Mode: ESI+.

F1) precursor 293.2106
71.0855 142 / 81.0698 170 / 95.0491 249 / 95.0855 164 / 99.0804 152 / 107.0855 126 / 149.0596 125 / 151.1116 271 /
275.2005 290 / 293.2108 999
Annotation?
Composition C18H29O3+; not identified further. Eluted at 369 s.
Fragment ions: m/z 71.0855 C5H11+; m/z 81.0698 C6H9+; m/z 95.0491 C6H7O+ (C12H22O2 lost); m/z 95.0855 C7H11+ (C11H18O3 lost); m/z 99.0804 C6H11O+ (C12H18O2 lost); m/z 107.0855 C8H11+ (C10H18O3 lost); m/z 149.0596 C9H9O2+ (C9H20O lost); m/z 151.1116 C10H15O+ (C8H14O2 lost); m/z 275.2005 C18H27O2+ (H2O lost); m/z 293.2108 precursor

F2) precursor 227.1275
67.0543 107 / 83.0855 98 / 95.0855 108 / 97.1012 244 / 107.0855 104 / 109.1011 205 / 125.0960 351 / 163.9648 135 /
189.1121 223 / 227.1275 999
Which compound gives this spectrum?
Composition C12H19O4+; not identified further. May be an in-source fragment. Eluted at 419 s.
Fragment ions: m/z 67.0543 C5H7+ (C7H12O4 lost); m/z 83.0855 C6H11+ (C6H8O4 lost); m/z 95.0855 C7H11+ (C5H8O4 lost); m/z 97.1012 C7H13+ (C5H6O4 lost); m/z 107.0855 C8H11+ (C4H8O4 lost); m/z 109.1011 C8H13+ (C4H6O4 lost); m/z 189.1121 C9H17O4+ (C3H2 lost); m/z 227.1275 precursor

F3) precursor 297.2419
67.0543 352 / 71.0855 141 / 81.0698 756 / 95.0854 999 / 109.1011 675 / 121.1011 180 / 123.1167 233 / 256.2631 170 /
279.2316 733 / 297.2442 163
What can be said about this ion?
Composition C18H33O3+; not identified further. Eluted at 417 s.
Fragment ions: m/z 67.0543 C5H7+; m/z 71.0855 C5H11+; m/z 81.0698 C6H9+; m/z 95.0854 C7H11+; m/z 109.1011 C8H13+ (C10H20O3 lost); m/z 123.1167 C9H15+ (C9H18O3 lost); m/z 279.2316 C18H31O2+ (H2O lost); m/z 297.2442 precursor

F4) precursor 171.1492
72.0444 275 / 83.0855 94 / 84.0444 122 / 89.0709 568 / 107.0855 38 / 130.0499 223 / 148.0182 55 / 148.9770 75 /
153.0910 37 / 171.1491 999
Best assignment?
Likely formula C9H18N2O ([M+H]+, ion C9H19N2O+). Eluted at 355 s.
Chance of each structure for C9H18N2O [M+H]+: 3-Cyclohexyl-1,1-dimethylurea, CN(C)C(=O)NC1CCCCC1, p=14%; not listed, p=86%
Fragment ions: m/z 72.0444 C3H6NO+ (C6H13N lost); m/z 83.0855 C6H11+ (C3H8N2O lost); m/z 84.0444 C4H6NO+ (C5H13N lost); m/z 89.0709 C3H9N2O+ (C6H10 lost); m/z 107.0855 C8H11+ (CH8N2O lost); m/z 171.1491 precursor

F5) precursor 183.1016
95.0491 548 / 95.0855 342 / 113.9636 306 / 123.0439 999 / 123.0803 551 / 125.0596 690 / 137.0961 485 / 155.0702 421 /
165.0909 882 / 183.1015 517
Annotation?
Composition C10H15O3+; not identified further. Eluted at 352 s.
Fragment ions: m/z 95.0491 C6H7O+ (C4H8O2 lost); m/z 95.0855 C7H11+ (C3H4O3 lost); m/z 123.0439 C7H7O2+ (C3H8O lost); m/z 123.0803 C8H11O+ (C2H4O2 lost); m/z 125.0596 C7H9O2+ (C3H6O lost); m/z 137.0961 C9H13O+ (CH2O2 lost); m/z 155.0702 C8H11O3+ (C2H4 lost); m/z 165.0909 C10H13O2+ (H2O lost); m/z 183.1015 precursor

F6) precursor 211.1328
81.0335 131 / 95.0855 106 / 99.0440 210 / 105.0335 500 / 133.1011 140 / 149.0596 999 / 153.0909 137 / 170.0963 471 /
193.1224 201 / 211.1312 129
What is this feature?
Likely formula C12H18O3 ([M+H]+, ion C12H19O3+). Eluted at 376 s.
Fragment ions: m/z 81.0335 C5H5O+ (C7H14O2 lost); m/z 95.0855 C7H11+ (C5H8O3 lost); m/z 99.0440 C5H7O2+ (C7H12O lost); m/z 105.0335 C7H5O+ (C5H14O2 lost); m/z 133.1011 C10H13+ (C2H6O3 lost); m/z 149.0596 C9H9O2+ (C3H10O lost); m/z 153.0909 C9H13O2+ (C3H6O lost); m/z 193.1224 C12H17O2+ (H2O lost); m/z 211.1312 precursor

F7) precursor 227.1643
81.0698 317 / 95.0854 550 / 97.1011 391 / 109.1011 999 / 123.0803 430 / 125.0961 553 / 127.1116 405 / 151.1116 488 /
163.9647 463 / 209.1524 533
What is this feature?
Composition C13H23O3+; not identified further. Eluted at 398 s.
Fragment ions: m/z 81.0698 C6H9+ (C7H14O3 lost); m/z 95.0854 C7H11+ (C6H12O3 lost); m/z 97.1011 C7H13+ (C6H10O3 lost); m/z 109.1011 C8H13+ (C5H10O3 lost); m/z 123.0803 C8H11O+ (C5H12O2 lost); m/z 127.1116 C8H15O+ (C5H8O2 lost); m/z 151.1116 C10H15O+ (C3H8O2 lost)

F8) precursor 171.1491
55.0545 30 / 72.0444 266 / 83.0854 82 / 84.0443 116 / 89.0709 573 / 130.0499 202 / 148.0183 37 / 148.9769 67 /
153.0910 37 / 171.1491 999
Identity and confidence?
Likely formula C9H18N2O ([M+H]+, ion C9H19N2O+). Eluted at 379 s.
Chance of each structure for C9H18N2O [M+H]+: 3-Cyclohexyl-1,1-dimethylurea, CN(C)C(=O)NC1CCCCC1, p=14%; not listed, p=86%
Fragment ions: m/z 55.0545 C4H7+ (C5H12N2O lost); m/z 72.0444 C3H6NO+ (C6H13N lost); m/z 83.0854 C6H11+ (C3H8N2O lost); m/z 84.0443 C4H6NO+ (C5H13N lost); m/z 89.0709 C3H9N2O+ (C6H10 lost); m/z 171.1491 precursor

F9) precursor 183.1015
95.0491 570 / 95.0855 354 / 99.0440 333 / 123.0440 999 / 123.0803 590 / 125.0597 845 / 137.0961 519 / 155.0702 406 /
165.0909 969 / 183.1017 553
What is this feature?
Composition C10H15O3+; not identified further. Eluted at 375 s.
Fragment ions: m/z 95.0491 C6H7O+ (C4H8O2 lost); m/z 95.0855 C7H11+ (C3H4O3 lost); m/z 99.0440 C5H7O2+ (C5H8O lost); m/z 123.0440 C7H7O2+ (C3H8O lost); m/z 123.0803 C8H11O+ (C2H4O2 lost); m/z 125.0597 C7H9O2+ (C3H6O lost); m/z 137.0961 C9H13O+ (CH2O2 lost); m/z 155.0702 C8H11O3+ (C2H4 lost); m/z 165.0909 C10H13O2+ (H2O lost); m/z 183.1017 precursor

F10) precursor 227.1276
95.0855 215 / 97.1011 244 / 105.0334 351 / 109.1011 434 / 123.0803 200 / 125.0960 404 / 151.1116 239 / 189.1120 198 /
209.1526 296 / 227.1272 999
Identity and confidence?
Composition C12H19O4+; not identified further. May be an in-source fragment. Eluted at 364 s.
Fragment ions: m/z 95.0855 C7H11+ (C5H8O4 lost); m/z 97.1011 C7H13+ (C5H6O4 lost); m/z 105.0334 C7H5O+ (C5H14O3 lost); m/z 109.1011 C8H13+ (C4H6O4 lost); m/z 123.0803 C8H11O+ (C4H8O3 lost); m/z 151.1116 C10H15O+ (C2H4O3 lost); m/z 189.1120 C9H17O4+ (C3H2 lost); m/z 227.1272 precursor

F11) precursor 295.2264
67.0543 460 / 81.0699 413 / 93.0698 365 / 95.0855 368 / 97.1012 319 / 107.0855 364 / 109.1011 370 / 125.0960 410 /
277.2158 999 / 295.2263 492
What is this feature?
Composition C18H31O3+; not identified further. Eluted at 348 s.
Fragment ions: m/z 67.0543 C5H7+; m/z 81.0699 C6H9+; m/z 93.0698 C7H9+; m/z 95.0855 C7H11+; m/z 97.1012 C7H13+ (C11H18O3 lost); m/z 107.0855 C8H11+ (C10H20O3 lost); m/z 109.1011 C8H13+ (C10H18O3 lost); m/z 277.2158 C18H29O2+ (H2O lost); m/z 295.2263 precursor

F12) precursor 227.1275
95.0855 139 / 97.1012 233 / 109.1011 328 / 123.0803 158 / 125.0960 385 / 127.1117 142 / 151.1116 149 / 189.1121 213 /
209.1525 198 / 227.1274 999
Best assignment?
Composition C12H19O4+; not identified further. May be an in-source fragment. Eluted at 336 s.
Fragment ions: m/z 95.0855 C7H11+ (C5H8O4 lost); m/z 97.1012 C7H13+ (C5H6O4 lost); m/z 109.1011 C8H13+ (C4H6O4 lost); m/z 123.0803 C8H11O+ (C4H8O3 lost); m/z 127.1117 C8H15O+ (C4H4O3 lost); m/z 151.1116 C10H15O+ (C2H4O3 lost); m/z 189.1121 C9H17O4+ (C3H2 lost); m/z 227.1274 precursor

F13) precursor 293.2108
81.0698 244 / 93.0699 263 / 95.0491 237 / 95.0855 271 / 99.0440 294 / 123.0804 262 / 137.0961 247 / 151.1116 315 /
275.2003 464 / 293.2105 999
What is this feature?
Composition C18H29O3+; not identified further. Eluted at 337 s.
Fragment ions: m/z 81.0698 C6H9+; m/z 93.0699 C7H9+; m/z 95.0491 C6H7O+ (C12H22O2 lost); m/z 95.0855 C7H11+ (C11H18O3 lost); m/z 99.0440 C5H7O2+ (C13H22O lost); m/z 123.0804 C8H11O+ (C10H18O2 lost); m/z 137.0961 C9H13O+ (C9H16O2 lost); m/z 151.1116 C10H15O+ (C8H14O2 lost); m/z 275.2003 C18H27O2+ (H2O lost); m/z 293.2105 precursor

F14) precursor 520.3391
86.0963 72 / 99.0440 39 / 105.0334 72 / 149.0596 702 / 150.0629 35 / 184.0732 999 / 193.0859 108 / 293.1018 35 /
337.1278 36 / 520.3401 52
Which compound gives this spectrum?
Likely formula C26H50NO7P ([M+H]+, ion C26H51NO7P+). Class: Glycerophospholipids. Eluted at 370 s.
Fragment ions: m/z 86.0963 C5H12N+; m/z 105.0334 C7H5O+; m/z 149.0596 C9H9O2+; m/z 184.0732 C5H15NO4P+; m/z 193.0859 C11H13O3+; m/z 520.3401 precursor

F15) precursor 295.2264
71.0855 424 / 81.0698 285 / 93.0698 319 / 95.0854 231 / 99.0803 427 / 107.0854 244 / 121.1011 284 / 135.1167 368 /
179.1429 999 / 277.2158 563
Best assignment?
Likely formula C18H30O3 ([M+H]+, ion C18H31O3+). Eluted at 402 s.
Fragment ions: m/z 71.0855 C5H11+; m/z 81.0698 C6H9+; m/z 93.0698 C7H9+; m/z 95.0854 C7H11+; m/z 99.0803 C6H11O+ (C12H20O2 lost); m/z 107.0854 C8H11+ (C10H20O3 lost); m/z 135.1167 C10H15+ (C8H16O3 lost); m/z 179.1429 C12H19O+ (C6H12O2 lost); m/z 277.2158 C18H29O2+ (H2O lost)

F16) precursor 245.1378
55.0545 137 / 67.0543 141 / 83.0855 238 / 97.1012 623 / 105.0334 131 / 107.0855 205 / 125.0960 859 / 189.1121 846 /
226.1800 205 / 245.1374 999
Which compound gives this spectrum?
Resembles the [M+H]+ spectrum of Diethyl 2-methyl-3-oxosuccinate (CCOC(=O)C(=O)C(C)C(=O)OCC, m/z 203.0914); the precursor differs by +C3H6. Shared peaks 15, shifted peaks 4. Likely C12H20O5, observed as [M+H]+. Treat the relationship as a lead only. Eluted at 364 s.
Fragment ions: m/z 55.0545 C4H7+ (C8H14O5 lost); m/z 67.0543 C5H7+ (C7H14O5 lost); m/z 83.0855 C6H11+ (C6H10O5 lost); m/z 97.1012 C7H13+ (C5H8O5 lost); m/z 107.0855 C8H11+ (C4H10O5 lost); m/z 189.1121 C9H17O4+ (C3H4O lost); m/z 245.1374 precursor

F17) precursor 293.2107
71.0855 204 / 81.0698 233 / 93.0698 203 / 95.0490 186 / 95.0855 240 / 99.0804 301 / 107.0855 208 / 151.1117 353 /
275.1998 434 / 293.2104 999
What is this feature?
Composition C18H29O3+; not identified further. Class: Fatty Acyls. Eluted at 391 s.
Fragment ions: m/z 71.0855 C5H11+; m/z 81.0698 C6H9+; m/z 93.0698 C7H9+; m/z 95.0490 C6H7O+ (C12H22O2 lost); m/z 95.0855 C7H11+ (C11H18O3 lost); m/z 99.0804 C6H11O+ (C12H18O2 lost); m/z 107.0855 C8H11+ (C10H18O3 lost); m/z 151.1117 C10H15O+ (C8H14O2 lost); m/z 275.1998 C18H27O2+ (H2O lost); m/z 293.2104 precursor

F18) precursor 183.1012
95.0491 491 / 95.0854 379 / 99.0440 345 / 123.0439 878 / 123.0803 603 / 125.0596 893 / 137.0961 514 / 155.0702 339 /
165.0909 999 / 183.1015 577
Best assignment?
Composition C10H15O3+; not identified further. Eluted at 363 s.
Fragment ions: m/z 95.0491 C6H7O+ (C4H8O2 lost); m/z 95.0854 C7H11+ (C3H4O3 lost); m/z 99.0440 C5H7O2+ (C5H8O lost); m/z 123.0439 C7H7O2+ (C3H8O lost); m/z 123.0803 C8H11O+ (C2H4O2 lost); m/z 125.0596 C7H9O2+ (C3H6O lost); m/z 137.0961 C9H13O+ (CH2O2 lost); m/z 155.0702 C8H11O3+ (C2H4 lost); m/z 165.0909 C10H13O2+ (H2O lost); m/z 183.1015 precursor

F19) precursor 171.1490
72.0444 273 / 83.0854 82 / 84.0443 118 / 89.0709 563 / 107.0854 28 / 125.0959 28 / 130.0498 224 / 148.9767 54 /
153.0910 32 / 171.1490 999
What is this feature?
Likely formula C9H18N2O ([M+H]+, ion C9H19N2O+). Eluted at 390 s.
Chance of each structure for C9H18N2O [M+H]+: 3-Cyclohexyl-1,1-dimethylurea, CN(C)C(=O)NC1CCCCC1, p=14%; not listed, p=86%
Fragment ions: m/z 72.0444 C3H6NO+ (C6H13N lost); m/z 83.0854 C6H11+ (C3H8N2O lost); m/z 84.0443 C4H6NO+ (C5H13N lost); m/z 89.0709 C3H9N2O+ (C6H10 lost); m/z 107.0854 C8H11+ (CH8N2O lost); m/z 171.1490 precursor

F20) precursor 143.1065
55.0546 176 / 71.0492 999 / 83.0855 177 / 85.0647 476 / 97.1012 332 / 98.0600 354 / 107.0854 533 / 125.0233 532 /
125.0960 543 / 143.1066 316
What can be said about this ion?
Composition C8H15O2+; not identified further. Eluted at 348 s.
Fragment ions: m/z 55.0546 C4H7+ (C4H8O2 lost); m/z 71.0492 C4H7O+ (C4H8O lost); m/z 83.0855 C6H11+ (C2H4O2 lost); m/z 85.0647 C5H9O+ (C3H6O lost); m/z 97.1012 C7H13+ (CH2O2 lost); m/z 107.0854 C8H11+ (2 H2O lost); m/z 143.1066 precursor

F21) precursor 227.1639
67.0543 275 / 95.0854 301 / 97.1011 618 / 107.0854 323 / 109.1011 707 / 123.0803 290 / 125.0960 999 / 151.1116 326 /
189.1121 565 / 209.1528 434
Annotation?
Composition C13H23O3+; not identified further. Eluted at 366 s.
Fragment ions: m/z 67.0543 C5H7+ (C8H16O3 lost); m/z 95.0854 C7H11+ (C6H12O3 lost); m/z 97.1011 C7H13+ (C6H10O3 lost); m/z 107.0854 C8H11+ (C5H12O3 lost); m/z 109.1011 C8H13+ (C5H10O3 lost); m/z 123.0803 C8H11O+ (C5H12O2 lost); m/z 151.1116 C10H15O+ (C3H8O2 lost); m/z 209.1528 C13H21O2+ (H2O lost)

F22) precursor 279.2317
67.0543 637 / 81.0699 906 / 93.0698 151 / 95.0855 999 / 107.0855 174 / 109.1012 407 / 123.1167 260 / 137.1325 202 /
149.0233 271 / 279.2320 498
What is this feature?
Composition C18H31O2+; not identified further. Eluted at 398 s.
Fragment ions: m/z 67.0543 C5H7+; m/z 81.0699 C6H9+ (C12H22O2 lost); m/z 93.0698 C7H9+ (C11H22O2 lost); m/z 95.0855 C7H11+ (C11H20O2 lost); m/z 107.0855 C8H11+ (C10H20O2 lost); m/z 109.1012 C8H13+ (C10H18O2 lost); m/z 123.1167 C9H15+ (C9H16O2 lost); m/z 137.1325 C10H17+ (C8H14O2 lost); m/z 279.2320 precursor

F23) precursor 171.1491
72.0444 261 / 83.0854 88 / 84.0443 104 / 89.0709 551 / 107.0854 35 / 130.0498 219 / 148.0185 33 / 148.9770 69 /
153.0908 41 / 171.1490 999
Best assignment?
Likely formula C9H18N2O ([M+H]+, ion C9H19N2O+). Eluted at 368 s.
Chance of each structure for C9H18N2O [M+H]+: 3-Cyclohexyl-1,1-dimethylurea, CN(C)C(=O)NC1CCCCC1, p=14%; not listed, p=86%
Fragment ions: m/z 72.0444 C3H6NO+ (C6H13N lost); m/z 83.0854 C6H11+ (C3H8N2O lost); m/z 84.0443 C4H6NO+ (C5H13N lost); m/z 89.0709 C3H9N2O+ (C6H10 lost); m/z 107.0854 C8H11+ (CH8N2O lost); m/z 171.1490 precursor

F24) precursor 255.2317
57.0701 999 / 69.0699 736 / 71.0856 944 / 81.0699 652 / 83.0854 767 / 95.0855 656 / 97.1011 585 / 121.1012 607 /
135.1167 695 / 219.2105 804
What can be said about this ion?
Composition C16H31O2+; not identified further. Class: Fatty Acyls. Eluted at 375 s.
Fragment ions: m/z 57.0701 C4H9+ (C12H22O2 lost); m/z 69.0699 C5H9+ (C11H22O2 lost); m/z 71.0856 C5H11+ (C11H20O2 lost); m/z 81.0699 C6H9+ (C10H22O2 lost); m/z 83.0854 C6H11+ (C10H20O2 lost); m/z 95.0855 C7H11+ (C9H20O2 lost); m/z 97.1011 C7H13+ (C9H18O2 lost); m/z 135.1167 C10H15+ (C6H16O2 lost); m/z 219.2105 C16H27+ (2 H2O lost)

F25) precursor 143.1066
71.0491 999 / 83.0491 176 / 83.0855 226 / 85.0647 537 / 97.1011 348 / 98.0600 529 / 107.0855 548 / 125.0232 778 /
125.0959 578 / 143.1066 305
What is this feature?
Composition C8H15O2+; not identified further. Eluted at 387 s.
Fragment ions: m/z 71.0491 C4H7O+ (C4H8O lost); m/z 83.0491 C5H7O+ (C3H8O lost); m/z 83.0855 C6H11+ (C2H4O2 lost); m/z 85.0647 C5H9O+ (C3H6O lost); m/z 97.1011 C7H13+ (CH2O2 lost); m/z 107.0855 C8H11+ (2 H2O lost); m/z 143.1066 precursor

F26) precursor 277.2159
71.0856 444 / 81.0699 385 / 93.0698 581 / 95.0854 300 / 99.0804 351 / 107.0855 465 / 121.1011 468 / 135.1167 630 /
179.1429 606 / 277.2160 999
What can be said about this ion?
Composition C18H29O2+; not identified further. Eluted at 400 s.
Fragment ions: m/z 71.0856 C5H11+; m/z 81.0699 C6H9+ (C12H20O2 lost); m/z 93.0698 C7H9+ (C11H20O2 lost); m/z 95.0854 C7H11+ (C11H18O2 lost); m/z 99.0804 C6H11O+ (C12H18O lost); m/z 107.0855 C8H11+ (C10H18O2 lost); m/z 135.1167 C10H15+ (C8H14O2 lost); m/z 179.1429 C12H19O+ (C6H10O lost); m/z 277.2160 precursor

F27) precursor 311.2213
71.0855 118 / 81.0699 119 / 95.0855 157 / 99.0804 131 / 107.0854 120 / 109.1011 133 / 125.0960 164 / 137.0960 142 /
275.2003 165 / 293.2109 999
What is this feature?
Composition C18H31O4+; not identified further. Eluted at 364 s.
Fragment ions: m/z 71.0855 C5H11+; m/z 81.0699 C6H9+; m/z 95.0855 C7H11+; m/z 99.0804 C6H11O+; m/z 107.0854 C8H11+; m/z 109.1011 C8H13+; m/z 137.0960 C9H13O+ (C9H18O3 lost); m/z 275.2003 C18H27O2+ (2 H2O lost); m/z 293.2109 C18H29O3+ (H2O lost)

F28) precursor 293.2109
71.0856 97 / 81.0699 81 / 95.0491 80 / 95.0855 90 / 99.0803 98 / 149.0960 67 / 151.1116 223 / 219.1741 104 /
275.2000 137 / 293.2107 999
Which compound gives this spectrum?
Composition C18H29O3+; not identified further. Eluted at 380 s.
Fragment ions: m/z 71.0856 C5H11+; m/z 81.0699 C6H9+; m/z 95.0491 C6H7O+ (C12H22O2 lost); m/z 95.0855 C7H11+ (C11H18O3 lost); m/z 99.0803 C6H11O+ (C12H18O2 lost); m/z 149.0960 C10H13O+ (C8H16O2 lost); m/z 151.1116 C10H15O+ (C8H14O2 lost); m/z 219.1741 C15H23O+ (C3H6O2 lost); m/z 275.2000 C18H27O2+ (H2O lost); m/z 293.2107 precursor

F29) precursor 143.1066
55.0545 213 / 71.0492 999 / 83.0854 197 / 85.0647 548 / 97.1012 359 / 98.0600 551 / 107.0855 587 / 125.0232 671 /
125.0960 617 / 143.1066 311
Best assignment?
Composition C8H15O2+; not identified further. Eluted at 364 s.
Fragment ions: m/z 55.0545 C4H7+ (C4H8O2 lost); m/z 71.0492 C4H7O+ (C4H8O lost); m/z 83.0854 C6H11+ (C2H4O2 lost); m/z 85.0647 C5H9O+ (C3H6O lost); m/z 97.1012 C7H13+ (CH2O2 lost); m/z 107.0855 C8H11+ (2 H2O lost); m/z 143.1066 precursor

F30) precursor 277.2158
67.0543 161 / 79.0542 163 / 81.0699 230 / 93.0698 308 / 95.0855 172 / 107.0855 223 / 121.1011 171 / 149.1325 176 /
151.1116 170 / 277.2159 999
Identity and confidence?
Composition C18H29O2+; not identified further. Eluted at 412 s.
Fragment ions: m/z 67.0543 C5H7+; m/z 79.0542 C6H7+ (C12H22O2 lost); m/z 81.0699 C6H9+ (C12H20O2 lost); m/z 93.0698 C7H9+ (C11H20O2 lost); m/z 95.0855 C7H11+ (C11H18O2 lost); m/z 107.0855 C8H11+ (C10H18O2 lost); m/z 149.1325 C11H17+ (C7H12O2 lost); m/z 151.1116 C10H15O+ (C8H14O lost); m/z 277.2159 precursor

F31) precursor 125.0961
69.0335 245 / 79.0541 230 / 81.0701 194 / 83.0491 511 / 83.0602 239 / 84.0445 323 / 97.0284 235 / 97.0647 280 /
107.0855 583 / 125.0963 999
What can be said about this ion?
Composition C8H13O+; not identified further. Eluted at 384 s.
Fragment ions: m/z 69.0335 C4H5O+ (C4H8 lost); m/z 79.0541 C6H7+ (C2H6O lost); m/z 81.0701 C6H9+ (C2H4O lost); m/z 83.0491 C5H7O+ (C3H6 lost); m/z 97.0647 C6H9O+ (C2H4 lost); m/z 107.0855 C8H11+ (H2O lost)

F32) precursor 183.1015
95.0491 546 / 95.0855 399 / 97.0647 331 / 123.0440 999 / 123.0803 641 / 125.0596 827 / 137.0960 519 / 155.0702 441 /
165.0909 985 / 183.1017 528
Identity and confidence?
Composition C10H15O3+; not identified further. Eluted at 342 s.
Fragment ions: m/z 95.0491 C6H7O+ (C4H8O2 lost); m/z 95.0855 C7H11+ (C3H4O3 lost); m/z 97.0647 C6H9O+ (C4H6O2 lost); m/z 123.0440 C7H7O2+ (C3H8O lost); m/z 123.0803 C8H11O+ (C2H4O2 lost); m/z 125.0596 C7H9O2+ (C3H6O lost); m/z 137.0960 C9H13O+ (CH2O2 lost); m/z 155.0702 C8H11O3+ (C2H4 lost); m/z 165.0909 C10H13O2+ (H2O lost); m/z 183.1017 precursor

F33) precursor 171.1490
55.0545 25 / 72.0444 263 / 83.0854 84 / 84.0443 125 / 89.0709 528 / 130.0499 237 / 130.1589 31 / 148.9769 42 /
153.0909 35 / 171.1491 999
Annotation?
Likely formula C9H18N2O ([M+H]+, ion C9H19N2O+). Eluted at 419 s.
Chance of each structure for C9H18N2O [M+H]+: 3-Cyclohexyl-1,1-dimethylurea, CN(C)C(=O)NC1CCCCC1, p=14%; not listed, p=86%
Fragment ions: m/z 55.0545 C4H7+ (C5H12N2O lost); m/z 72.0444 C3H6NO+ (C6H13N lost); m/z 83.0854 C6H11+ (C3H8N2O lost); m/z 84.0443 C4H6NO+ (C5H13N lost); m/z 89.0709 C3H9N2O+ (C6H10 lost); m/z 171.1491 precursor

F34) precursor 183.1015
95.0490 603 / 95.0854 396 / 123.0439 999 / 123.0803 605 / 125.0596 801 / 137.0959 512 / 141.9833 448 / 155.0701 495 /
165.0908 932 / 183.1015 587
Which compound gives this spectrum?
Composition C10H15O3+; not identified further. Eluted at 387 s.
Fragment ions: m/z 95.0490 C6H7O+ (C4H8O2 lost); m/z 95.0854 C7H11+ (C3H4O3 lost); m/z 123.0439 C7H7O2+ (C3H8O lost); m/z 123.0803 C8H11O+ (C2H4O2 lost); m/z 125.0596 C7H9O2+ (C3H6O lost); m/z 137.0959 C9H13O+ (CH2O2 lost); m/z 155.0701 C8H11O3+ (C2H4 lost); m/z 165.0908 C10H13O2+ (H2O lost); m/z 183.1015 precursor

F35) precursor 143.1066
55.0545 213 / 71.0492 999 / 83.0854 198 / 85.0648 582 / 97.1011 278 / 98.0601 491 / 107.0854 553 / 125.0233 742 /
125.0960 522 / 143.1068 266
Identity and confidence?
Composition C8H15O2+; not identified further. Eluted at 375 s.
Fragment ions: m/z 55.0545 C4H7+ (C4H8O2 lost); m/z 71.0492 C4H7O+ (C4H8O lost); m/z 83.0854 C6H11+ (C2H4O2 lost); m/z 85.0648 C5H9O+ (C3H6O lost); m/z 97.1011 C7H13+ (CH2O2 lost); m/z 107.0854 C8H11+ (2 H2O lost); m/z 143.1068 precursor

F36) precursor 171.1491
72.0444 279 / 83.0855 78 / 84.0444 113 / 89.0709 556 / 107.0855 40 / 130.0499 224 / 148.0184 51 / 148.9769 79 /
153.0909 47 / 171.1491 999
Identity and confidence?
Likely formula C9H18N2O ([M+H]+, ion C9H19N2O+). Eluted at 344 s.
Chance of each structure for C9H18N2O [M+H]+: 3-Cyclohexyl-1,1-dimethylurea, CN(C)C(=O)NC1CCCCC1, p=14%; not listed, p=86%
Fragment ions: m/z 72.0444 C3H6NO+ (C6H13N lost); m/z 83.0855 C6H11+ (C3H8N2O lost); m/z 84.0444 C4H6NO+ (C5H13N lost); m/z 89.0709 C3H9N2O+ (C6H10 lost); m/z 107.0855 C8H11+ (CH8N2O lost); m/z 171.1491 precursor

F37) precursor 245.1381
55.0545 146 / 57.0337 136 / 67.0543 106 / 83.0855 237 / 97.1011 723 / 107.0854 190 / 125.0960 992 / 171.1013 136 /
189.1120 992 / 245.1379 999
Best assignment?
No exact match. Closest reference: Diethyl 2-methyl-3-oxosuccinate, CCOC(=O)C(=O)C(C)C(=O)OCC ([M+H]+ 203.0914), shifted by +42.0470 (+C3H6). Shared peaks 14, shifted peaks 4. Likely C12H20O5, observed as [M+H]+. The formula is firmer than the structure. Eluted at 417 s.
Fragment ions: m/z 55.0545 C4H7+ (C8H14O5 lost); m/z 57.0337 C3H5O+ (C9H16O4 lost); m/z 67.0543 C5H7+ (C7H14O5 lost); m/z 83.0855 C6H11+ (C6H10O5 lost); m/z 97.1011 C7H13+ (C5H8O5 lost); m/z 107.0854 C8H11+ (C4H10O5 lost); m/z 171.1013 C9H15O3+ (C3H6O2 lost); m/z 189.1120 C9H17O4+ (C3H4O lost); m/z 245.1379 precursor

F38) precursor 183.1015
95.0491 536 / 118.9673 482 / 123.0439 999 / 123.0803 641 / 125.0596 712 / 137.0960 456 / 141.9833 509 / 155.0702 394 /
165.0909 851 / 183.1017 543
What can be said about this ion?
Composition C10H15O3+; not identified further. Eluted at 398 s.
Fragment ions: m/z 95.0491 C6H7O+ (C4H8O2 lost); m/z 123.0439 C7H7O2+ (C3H8O lost); m/z 123.0803 C8H11O+ (C2H4O2 lost); m/z 125.0596 C7H9O2+ (C3H6O lost); m/z 137.0960 C9H13O+ (CH2O2 lost); m/z 155.0702 C8H11O3+ (C2H4 lost); m/z 165.0909 C10H13O2+ (H2O lost); m/z 183.1017 precursor

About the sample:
Source given for the study: built environment
MS platform: Q Exactive
Study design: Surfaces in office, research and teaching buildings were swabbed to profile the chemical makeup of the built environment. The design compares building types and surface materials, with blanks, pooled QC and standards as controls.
Extract: 50% ethanol
Method: C18 positive ESI Q Exactive Plus
Title: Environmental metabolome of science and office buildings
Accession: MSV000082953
